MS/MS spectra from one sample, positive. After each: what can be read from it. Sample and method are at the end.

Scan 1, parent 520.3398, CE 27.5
peak 55.055 I=0.02
peak 58.066 I=0.04
peak 60.082 I=0.08 C3H10N+
peak 71.074 I=0.04
peak 74.097 I=0.04 C4H12N+
peak 82.066 I=0.02
peak 83.050 I=0.02
peak 83.074 I=0.07
peak 86.097 I=0.36 C5H12N+
peak 98.097 I=0.54 C6H12N+
peak 98.985 I=0.03
peak 104.107 I=0.19 C5H14NO+
peak 116.107 I=0.61 C6H14NO+
peak 125.000 I=0.25 C2H6O4P+
peak 184.073 I=1.00 C5H15NO4P+
peak 196.073 I=0.35 C6H15NO4P+
peak 502.329 I=0.05 C26H49NO6P+
peak 520.340 I=0.16 C26H51NO7P+ precursor
ID: Fragments are those of a lysophosphatidylcholine. Mass fits LPC 18:2, C26H50NO7P, as [M+H]+.

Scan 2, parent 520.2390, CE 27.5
peak 67.055 I=0.34 C5H7+
peak 69.071 I=0.25 C5H9+
peak 79.055 I=0.31 C6H7+
peak 81.071 I=0.52 C6H9+
peak 91.054 I=0.27 C7H7+
peak 93.070 I=0.70 C7H9+
peak 95.086 I=0.32 C7H11+
peak 105.070 I=0.37 C8H9+
peak 107.086 I=0.52 C8H11+
peak 109.102 I=0.50 C8H13+
peak 119.086 I=0.25 C9H11+
peak 131.086 I=0.26 C10H11+
peak 133.101 I=0.28 C10H13+
peak 135.117 I=0.57 C10H15+
peak 145.101 I=1.00 C11H13+
peak 159.117 I=0.27 C12H15+
peak 201.164 I=0.24 C15H21+
peak 219.138 I=0.59 C14H19O2+
ID: Ion formula probably C23H38NO12+. Confidence 0.63.

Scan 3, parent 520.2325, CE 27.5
peak 58.996 I=0.12 C2H3S+
peak 67.055 I=0.11 C5H7+
peak 76.022 I=0.26 C2H6NS+
peak 79.055 I=0.07 C6H7+
peak 81.071 I=0.13 C6H9+
peak 84.045 I=0.07 C4H6NO+
peak 93.071 I=0.09 C7H9+
peak 97.011 I=0.07 C5H5S+
peak 116.017 I=0.25 C4H6NOS+
peak 144.011 I=0.10 C5H6NO2S+
peak 149.133 I=0.09 C11H17+
peak 162.022 I=0.21 C5H8NO3S+
peak 179.048 I=0.16 C5H11N2O3S+
peak 195.138 I=0.08 C12H19O2+
peak 252.141 I=0.08 C14H22NOS+
peak 270.149 I=0.16
peak 288.163 I=0.17 C14H26NO3S+
peak 373.179 I=1.00 C17H29N2O5S+
ID: Likely formula C22H37N3O9S ([M+H]+, ion C22H38N3O9S+). Class: Carboxylic acids and derivatives. Confidence 0.94.

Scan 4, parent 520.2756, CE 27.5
peak 69.034 I=0.23 C4H5O+
peak 85.029 I=0.55 C4H5O2+
peak 87.008 I=0.34 C3H3O3+
peak 95.086 I=0.25 C7H11+
peak 97.029 I=0.18 C5H5O2+
peak 105.019 I=0.63 C3H5O4+
peak 107.086 I=0.24 C8H11+
peak 109.102 I=0.22 C8H13+
peak 119.086 I=0.21 C9H11+
peak 121.101 I=0.21 C9H13+
peak 127.039 I=0.35 C6H7O3+
peak 135.117 I=0.23 C10H15+
peak 145.049 I=0.19 C6H9O4+
peak 145.101 I=0.27 C11H13+
peak 159.117 I=0.22 C12H15+
peak 191.179 I=0.29 C14H23+
peak 201.164 I=0.37 C15H21+
peak 219.174 I=1.00 C15H23O+
ID: Composition C24H42NO11+; not identified further. Confidence 1.00.

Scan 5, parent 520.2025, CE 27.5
peak 57.034 I=0.16 C3H5O+
peak 69.034 I=0.80 C4H5O+
peak 81.034 I=0.28 C5H5O+
peak 85.029 I=1.00 C4H5O2+
peak 87.008 I=0.42 C3H3O3+
peak 87.045 I=0.20 C4H7O2+
peak 97.029 I=0.74 C5H5O2+
peak 99.045 I=0.16 C5H7O2+
peak 105.019 I=0.72 C3H5O4+
peak 109.029 I=0.26 C6H5O2+
peak 115.039 I=0.34 C5H7O3+
peak 127.039 I=0.71 C6H7O3+
peak 133.050 I=0.17 C5H9O4+
peak 145.050 I=0.28 C6H9O4+
peak 150.076 I=0.16 C5H12NO4+
peak 231.050 I=0.30 C9H11O7+
peak 327.071 I=0.12 C14H15O9+
peak 345.081 I=0.15 C14H17O10+
ID: Likely formula C22H30O13 ([M+NH4]+, ion C22H34NO13+). Class: Organooxygen compounds. Confidence 0.99.

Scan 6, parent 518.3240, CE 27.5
peak 56.050 I=0.01
peak 58.066 I=0.01
peak 60.082 I=0.14 C3H10N+
peak 67.055 I=0.02
peak 71.074 I=0.07
peak 79.055 I=0.01
peak 81.071 I=0.01
peak 86.097 I=0.47 C5H12N+
peak 93.070 I=0.01
peak 95.086 I=0.01
peak 98.097 I=0.02
peak 98.985 I=0.04 H4O4P+
peak 104.107 I=0.66 C5H14NO+
peak 125.000 I=0.29 C2H6O4P+
peak 184.073 I=1.00 C5H15NO4P+
peak 196.073 I=0.02
peak 500.313 I=0.06 C26H47NO6P+
peak 518.324 I=0.15 C26H49NO7P+ precursor
ID: Fragments are those of a lysophosphatidylcholine. Mass fits LPC 18:3, C26H48NO7P, as [M+H]+.

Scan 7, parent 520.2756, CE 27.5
peak 71.050 I=0.13 C4H7O+
peak 79.055 I=0.19 C6H7+
peak 81.071 I=0.06 C6H9+
peak 91.055 I=0.21 C7H7+
peak 93.070 I=0.11 C7H9+
peak 105.070 I=0.52 C8H9+
peak 107.086 I=0.07 C8H11+
peak 119.086 I=0.08 C9H11+
peak 121.101 I=0.07 C9H13+
peak 125.096 I=0.18 C8H13O+
peak 127.039 I=0.06 C6H7O3+
peak 131.086 I=0.17 C10H11+
peak 133.101 I=1.00 C10H13+
peak 145.101 I=0.10 C11H13+
peak 147.117 I=0.07 C11H15+
peak 159.117 I=0.08 C12H15+
peak 201.164 I=0.10 C15H21+
peak 219.174 I=0.25 C15H23O+
ID: Likely formula C24H38O11 ([M+NH4]+, ion C24H42NO11+). Confidence 0.92.

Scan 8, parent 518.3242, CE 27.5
peak 60.082 I=0.07 C3H10N+
peak 71.074 I=0.04
peak 86.097 I=0.35 C5H12N+
peak 98.985 I=0.04
peak 104.107 I=0.03
peak 125.000 I=0.26 C2H6O4P+
peak 184.073 I=1.00 C5H15NO4P+
peak 518.325 I=0.01 C26H49NO7P+ precursor
ID: [M+H]+ of LPC 18:3, C26H48NO7P (rule-based lipid annotation).

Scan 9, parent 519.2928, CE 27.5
peak 196.153 I=0.01
peak 269.136 I=0.01 C12H22NaO5+
peak 426.313 I=0.01
peak 461.892 I=0.01
peak 483.319 I=0.01
peak 501.282 I=0.02 C27H42NaO7+
peak 519.293 I=1.00 C27H44NaO8+ precursor
ID: Composition C27H44NaO8+; not identified further. Class: Steroids and steroid derivatives. Confidence 0.96.
Chance of each structure for C27H44O8 [M+Na]+: 0.28 CC(C)(O)CCC(O)C(C)(O)C1CCC2(O)C3=CC(=O)C4(O)CC(O)C(O)CC4(C)C3CCC12C; 0.26 Turkesterone, CC(C)(O)CCC(O)C(C)(O)C1CCC2(O)C3=CC(=O)C4CC(O)C(O)CC4(C)C3C(O)CC12C; 0.03 Rhapontisterone, CC(C)C(O)CC(O)C(C)(O)C1CCC2(O)C3=CC(=O)C4CC(O)C(O)CC4(C)C3C(O)CC12C; 0.43 none of these

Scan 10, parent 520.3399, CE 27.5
peak 56.050 I=0.01
peak 60.082 I=0.18 C3H10N+
peak 67.055 I=0.05 C5H7+
peak 71.074 I=0.07
peak 81.071 I=0.04
peak 86.097 I=0.50 C5H12N+
peak 95.086 I=0.03
peak 98.985 I=0.04
peak 104.107 I=0.98 C5H14NO+
peak 105.111 I=0.01
peak 109.101 I=0.01
peak 125.000 I=0.27 C2H6O4P+
peak 184.073 I=1.00 C5H15NO4P+
peak 258.109 I=0.01
peak 502.330 I=0.09 C26H49NO6P+
peak 520.340 I=0.28 C26H51NO7P+ precursor
ID: LPC 18:2, C26H50NO7P, [M+H]+; lysophosphatidylcholine by its class-specific fragments. The chain is known only by its carbons and double bonds.

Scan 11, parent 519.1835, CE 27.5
peak 55.055 I=0.04 C4H7+
peak 79.055 I=0.01
peak 83.050 I=0.19 C5H7O+
peak 91.055 I=0.02
peak 93.071 I=0.01
peak 105.070 I=0.02
peak 119.086 I=0.01
peak 245.063 I=0.01
peak 253.120 I=0.01
peak 271.131 I=0.03
peak 289.052 I=0.01
peak 433.183 I=0.27 C21H30NaO8+
peak 475.194 I=1.00 C23H32NaO9+
peak 476.197 I=0.05
peak 519.183 I=0.78 C24H32NaO11+ precursor
ID: Likely formula C24H32O11 ([M+Na]+, ion C24H32NaO11+). Confidence 0.94.

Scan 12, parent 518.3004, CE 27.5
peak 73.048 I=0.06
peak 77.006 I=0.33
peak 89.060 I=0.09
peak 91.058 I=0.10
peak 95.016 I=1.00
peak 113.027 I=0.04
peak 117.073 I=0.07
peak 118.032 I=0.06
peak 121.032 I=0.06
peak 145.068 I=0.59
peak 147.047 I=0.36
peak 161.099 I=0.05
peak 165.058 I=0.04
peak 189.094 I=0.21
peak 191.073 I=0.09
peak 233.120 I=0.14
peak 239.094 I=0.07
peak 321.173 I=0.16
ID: No confident match or formula.

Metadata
Study organism: Leonurus japonicus
Mass spectrometer: Q Exactive
Study: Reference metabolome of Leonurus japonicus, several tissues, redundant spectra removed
